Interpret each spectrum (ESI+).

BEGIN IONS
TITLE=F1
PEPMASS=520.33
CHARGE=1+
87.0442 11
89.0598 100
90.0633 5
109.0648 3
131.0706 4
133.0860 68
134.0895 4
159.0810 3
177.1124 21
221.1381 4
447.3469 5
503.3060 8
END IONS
Tentative: undecaethylene glycol (C22H46O12, [M+NH4]+), OCCOCCOCCOCCOCCOCCOCCOCCOCCOCCOCCO, or a close isomer. (Organic oxygen compounds > Organooxygen compounds). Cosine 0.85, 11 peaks. It comes off at 243 s.
Assigned peaks: m/z 87.0442 C4H7O2+; m/z 89.0598 C4H9O2+; m/z 131.0706 C6H11O3+; m/z 133.0860 C6H13O3+; m/z 177.1124 C8H17O4+; m/z 221.1381 C10H21O5+; m/z 503.3060 C22H47O12+ (NH3 lost)

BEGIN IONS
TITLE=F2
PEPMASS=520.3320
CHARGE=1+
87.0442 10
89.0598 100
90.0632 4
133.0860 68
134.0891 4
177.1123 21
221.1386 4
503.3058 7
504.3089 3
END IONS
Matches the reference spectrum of undecaethylene glycol. Formula C22H46O12, ion [M+NH4]+, structure OCCOCCOCCOCCOCCOCCOCCOCCOCCOCCOCCO. (Organooxygen compounds). It comes off at 256 s.
Assigned peaks: m/z 87.0442 C4H7O2+; m/z 89.0598 C4H9O2+ (piece *CCOCCO); m/z 133.0860 C6H13O3+ (piece *CCOCCOCCO); m/z 177.1123 C8H17O4+ (piece *CCOCCOCCOCCO); m/z 221.1386 C10H21O5+ (piece *CCOCCOCCOCCOCCO); m/z 503.3058 C22H47O12+ (NH3 lost)

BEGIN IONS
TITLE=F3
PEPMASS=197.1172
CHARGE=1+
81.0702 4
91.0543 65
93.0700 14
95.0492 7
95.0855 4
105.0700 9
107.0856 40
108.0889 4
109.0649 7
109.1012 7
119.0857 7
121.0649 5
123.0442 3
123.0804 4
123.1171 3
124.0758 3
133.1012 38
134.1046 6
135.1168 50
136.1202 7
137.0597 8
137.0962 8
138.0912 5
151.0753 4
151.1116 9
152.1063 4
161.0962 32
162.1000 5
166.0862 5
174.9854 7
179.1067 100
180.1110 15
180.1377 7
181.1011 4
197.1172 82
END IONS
Tentative: Loliolide (C11H16O3, [M+H]+), CC1(C)CC(O)CC2(C)OC(=O)C=C12, or a close isomer. Class: Organoheterocyclic compounds / Benzofurans. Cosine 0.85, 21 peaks. It comes off at 276 s.
Assigned peaks: m/z 81.0702 C6H9+; m/z 91.0543 C7H7+; m/z 93.0700 C7H9+; m/z 95.0492 C6H7O+; m/z 95.0855 C7H11+; m/z 105.0700 C8H9+ (C3H8O3 lost); m/z 107.0856 C8H11+ (C3H6O3 lost); m/z 109.0649 C7H9O+ (C4H8O2 lost); m/z 109.1012 C8H13+ (C3H4O3 lost); m/z 119.0857 C9H11+ (C2H6O3 lost); m/z 121.0649 C8H9O+ (C3H8O2 lost); m/z 123.0442 C7H7O2+ (C4H10O lost); m/z 123.0804 C8H11O+ (C3H6O2 lost); m/z 123.1171 C9H15+ (C2H2O3 lost); m/z 133.1012 C10H13+ (CH2O2 + H2O lost); m/z 135.1168 C10H15+ (CH2O3 lost); m/z 137.0597 C8H9O2+ (C3H8O lost); m/z 137.0962 C9H13O+ (C2H4O2 lost); m/z 151.0753 C9H11O2+ (C2H6O lost); m/z 151.1116 C10H15O+ (CH2O2 lost); m/z 161.0962 C11H13O+ (2 H2O lost); m/z 179.1067 C11H15O2+ (H2O lost); m/z 197.1172 C11H17O3+ (precursor)

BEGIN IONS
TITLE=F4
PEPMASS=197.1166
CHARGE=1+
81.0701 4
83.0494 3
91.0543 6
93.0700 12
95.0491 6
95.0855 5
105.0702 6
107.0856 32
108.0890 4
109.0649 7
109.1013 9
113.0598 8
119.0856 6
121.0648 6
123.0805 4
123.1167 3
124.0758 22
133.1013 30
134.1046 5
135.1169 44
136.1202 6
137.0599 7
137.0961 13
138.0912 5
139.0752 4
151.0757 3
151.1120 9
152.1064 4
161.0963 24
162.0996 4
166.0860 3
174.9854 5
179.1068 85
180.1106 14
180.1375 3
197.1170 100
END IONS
Level 3: C11H16O3 | [M+H]+ | Loliolide or isomer | C1(O)CC(C)(C)C2=CC(=O)OC2(C)C1. Belongs to Organoheterocyclic compounds > Benzofurans. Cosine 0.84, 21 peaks. It comes off at 295 s.
Assigned peaks: m/z 81.0701 C6H9+; m/z 83.0494 C5H7O+; m/z 91.0543 C7H7+; m/z 93.0700 C7H9+; m/z 95.0491 C6H7O+; m/z 95.0855 C7H11+; m/z 105.0702 C8H9+ (C3H8O3 lost); m/z 107.0856 C8H11+ (C3H6O3 lost); m/z 109.0649 C7H9O+ (C4H8O2 lost); m/z 109.1013 C8H13+ (C3H4O3 lost); m/z 113.0598 C6H9O2+ (C5H8O lost); m/z 119.0856 C9H11+ (C2H6O3 lost); m/z 121.0648 C8H9O+ (C3H8O2 lost); m/z 123.0805 C8H11O+ (C3H6O2 lost); m/z 123.1167 C9H15+ (C2H2O3 lost); m/z 133.1013 C10H13+ (CH2O2 + H2O lost); m/z 135.1169 C10H15+ (CH2O3 lost); m/z 137.0599 C8H9O2+ (C3H8O lost); m/z 137.0961 C9H13O+ (C2H4O2 lost); m/z 151.0757 C9H11O2+ (C2H6O lost); m/z 151.1120 C10H15O+ (CH2O2 lost); m/z 161.0963 C11H13O+ (2 H2O lost); m/z 179.1068 C11H15O2+ (H2O lost); m/z 197.1170 C11H17O3+ (precursor)

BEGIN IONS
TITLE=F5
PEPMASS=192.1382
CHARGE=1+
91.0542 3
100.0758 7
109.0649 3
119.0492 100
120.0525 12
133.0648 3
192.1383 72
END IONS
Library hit: DEET; C12H17NO; [M+H]+; CCN(CC)C(=O)c1cccc(C)c1. Compound class: Benzene and substituted derivatives. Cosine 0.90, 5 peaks. It comes off at 456 s.
Assigned peaks: m/z 91.0542 C7H7+ (piece *c1cccc(C)c1); m/z 100.0758 C5H10NO+ (piece *C(=O)N(CC)CC); m/z 109.0649 C7H9O+ (C5H9N lost); m/z 119.0492 C8H7O+ (piece *C(=O)c1cccc(C)c1); m/z 192.1383 C12H18NO+ (precursor)

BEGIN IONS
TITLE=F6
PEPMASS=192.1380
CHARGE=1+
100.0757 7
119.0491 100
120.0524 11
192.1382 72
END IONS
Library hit: DEET; C12H17NO; [M+H]+; CCN(CC)C(=O)c1cccc(C)c1. Regioisomers cannot be ruled out by MS2. Class: Benzenoids / Benzene and substituted derivatives. It comes off at 462 s.
Assigned peaks: m/z 100.0757 C5H10NO+ (piece *C(=O)N(CC)CC); m/z 119.0491 C8H7O+ (piece *C(=O)c1cccc(C)c1); m/z 192.1382 C12H18NO+ (precursor)

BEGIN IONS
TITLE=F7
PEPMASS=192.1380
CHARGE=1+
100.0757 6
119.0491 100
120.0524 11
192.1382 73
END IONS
Putatively DEET (C12H17NO, [M+H]+): CCN(CC)C(=O)c1cccc(C)c1. Compound class: Benzenoids / Benzene and substituted derivatives. It comes off at 467 s.
Assigned peaks: m/z 100.0757 C5H10NO+ (piece *C(=O)N(CC)CC); m/z 119.0491 C8H7O+ (piece *C(=O)c1cccc(C)c1); m/z 192.1382 C12H18NO+ (precursor)

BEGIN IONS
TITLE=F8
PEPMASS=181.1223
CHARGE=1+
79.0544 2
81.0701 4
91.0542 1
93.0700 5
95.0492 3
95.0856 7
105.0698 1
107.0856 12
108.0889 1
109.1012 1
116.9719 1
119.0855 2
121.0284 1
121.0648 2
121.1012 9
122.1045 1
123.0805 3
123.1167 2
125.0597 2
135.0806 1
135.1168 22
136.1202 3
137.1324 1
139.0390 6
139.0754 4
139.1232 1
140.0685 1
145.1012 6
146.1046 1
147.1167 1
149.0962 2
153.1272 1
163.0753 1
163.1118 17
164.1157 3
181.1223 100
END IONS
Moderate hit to Dihydroactinidiolide, CC1(C)CCCC2(C)OC(=O)C=C12; C11H16O2 as [M+H]+. The formula is firmer than the structure. Class: Benzofurans. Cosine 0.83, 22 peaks. It comes off at 471 s.
Assigned peaks: m/z 79.0544 C6H7+; m/z 81.0701 C6H9+; m/z 91.0542 C7H7+ (C4H10O2 lost); m/z 93.0700 C7H9+ (C4H8O2 lost); m/z 95.0856 C7H11+ (C4H6O2 lost); m/z 105.0698 C8H9+ (C3H8O2 lost); m/z 107.0856 C8H11+ (C3H6O2 lost); m/z 109.1012 C8H13+ (C3H4O2 lost); m/z 119.0855 C9H11+ (C2H6O2 lost); m/z 121.0648 C8H9O+ (C3H8O lost); m/z 121.1012 C9H13+ (C2H4O2 lost); m/z 123.0805 C8H11O+ (C3H6O lost); m/z 125.0597 C7H9O2+ (C4H8 lost); m/z 135.1168 C10H15+ (CH2O2 lost); m/z 137.1324 C10H17+ (CO2 lost); m/z 139.0754 C8H11O2+ (C3H6 lost); m/z 145.1012 C11H13+ (2 H2O lost); m/z 153.1272 C10H17O+ (CO lost); m/z 163.1118 C11H15O+ (H2O lost); m/z 181.1223 C11H17O2+ (precursor)

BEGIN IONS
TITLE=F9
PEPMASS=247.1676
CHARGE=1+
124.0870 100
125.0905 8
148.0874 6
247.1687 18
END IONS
[M+NH4]+ of C11H19NO4; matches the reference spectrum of O=C(O)CCC(NC1CCCCC1)C(=O)O. The spectrum does not separate it from CC(=O)OCC(NC1CCCCC1)C(=O)O. It comes off at 617 s.

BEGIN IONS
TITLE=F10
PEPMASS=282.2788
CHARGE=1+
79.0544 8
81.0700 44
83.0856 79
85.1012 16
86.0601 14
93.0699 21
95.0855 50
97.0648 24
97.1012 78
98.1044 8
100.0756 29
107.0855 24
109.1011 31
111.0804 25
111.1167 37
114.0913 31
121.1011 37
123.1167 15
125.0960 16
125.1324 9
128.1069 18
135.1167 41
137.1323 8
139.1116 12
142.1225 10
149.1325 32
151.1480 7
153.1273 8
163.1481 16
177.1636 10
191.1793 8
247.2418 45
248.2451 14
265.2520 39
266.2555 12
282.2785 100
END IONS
Lipid FA 18:1 amide (C18H35NO, [M+H]+), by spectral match. Class: fatty acid amide. It comes off at 673 s.
Assigned peaks: m/z 81.0700 C6H9+; m/z 83.0856 C6H11+; m/z 85.1012 C6H13+; m/z 86.0601 C4H8NO+; m/z 93.0699 C7H9+; m/z 95.0855 C7H11+; m/z 97.0648 C6H9O+; m/z 97.1012 C7H13+; m/z 100.0756 C5H10NO+; m/z 107.0855 C8H11+; m/z 109.1011 C8H13+; m/z 111.0804 C7H11O+; m/z 111.1167 C8H15+; m/z 114.0913 C6H12NO+; m/z 121.1011 C9H13+; m/z 123.1167 C9H15+; m/z 125.0960 C8H13O+; m/z 125.1324 C9H17+; m/z 128.1069 C7H14NO+; m/z 135.1167 C10H15+; m/z 137.1323 C10H17+; m/z 139.1116 C9H15O+; m/z 142.1225 C8H16NO+; m/z 149.1325 C11H17+; m/z 151.1480 C11H19+; m/z 153.1273 C10H17O+; m/z 247.2418 C18H31+ (H2O + NH3 lost); m/z 265.2520 C18H33O+ (NH3 lost); m/z 282.2785 C18H36NO+ (precursor)

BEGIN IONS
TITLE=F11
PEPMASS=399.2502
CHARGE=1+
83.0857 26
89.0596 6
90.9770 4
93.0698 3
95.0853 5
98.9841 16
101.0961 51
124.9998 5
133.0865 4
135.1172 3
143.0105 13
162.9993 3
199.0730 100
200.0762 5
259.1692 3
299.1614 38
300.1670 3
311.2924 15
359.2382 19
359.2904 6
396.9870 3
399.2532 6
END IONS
C18H39O7P, [M+H]+: Tri(butoxyethyl)phosphate or an isomer (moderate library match). CCCCOCCOP(=O)(OCCOCCCC)OCCOCCCC. Class: Organic acids and derivatives / Organic phosphoric acids and derivatives. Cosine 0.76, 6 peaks. It comes off at 690 s.
Assigned peaks: m/z 83.0857 C6H11+; m/z 98.9841 H4O4P+; m/z 101.0961 C6H13O+; m/z 124.9998 C2H6O4P+; m/z 143.0105 C2H8O5P+; m/z 199.0730 C6H16O5P+; m/z 299.1614 C12H28O6P+; m/z 399.2532 C18H40O7P+ (precursor)

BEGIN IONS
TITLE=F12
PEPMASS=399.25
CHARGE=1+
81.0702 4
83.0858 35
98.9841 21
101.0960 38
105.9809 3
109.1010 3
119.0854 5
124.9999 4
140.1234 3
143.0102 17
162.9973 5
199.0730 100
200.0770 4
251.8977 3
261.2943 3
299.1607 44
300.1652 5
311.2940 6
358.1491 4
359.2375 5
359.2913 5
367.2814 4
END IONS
C18H39O7P, [M+H]+: Tri(butoxyethyl)phosphate or an isomer (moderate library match). CCCCOCCOP(=O)(OCCOCCCC)OCCOCCCC. Compound class: Organic acids and derivatives > Organic phosphoric acids and derivatives. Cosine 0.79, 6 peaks. It comes off at 697 s.
Assigned peaks: m/z 83.0858 C6H11+; m/z 98.9841 H4O4P+; m/z 101.0960 C6H13O+; m/z 124.9999 C2H6O4P+; m/z 143.0102 C2H8O5P+; m/z 199.0730 C6H16O5P+; m/z 299.1607 C12H28O6P+

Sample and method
Source given for the study: environmental samples
MS platform: Q Exactive
Study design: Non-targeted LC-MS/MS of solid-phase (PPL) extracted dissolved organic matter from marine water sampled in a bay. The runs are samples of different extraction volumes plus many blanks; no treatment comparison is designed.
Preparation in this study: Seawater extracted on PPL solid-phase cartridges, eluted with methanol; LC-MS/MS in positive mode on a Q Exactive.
Material: seawater dissolved organic matter
Extract: PPL solid-phase extraction
Method: positive mode
Data set: Marine DOM Hawaii K-Bay Survey
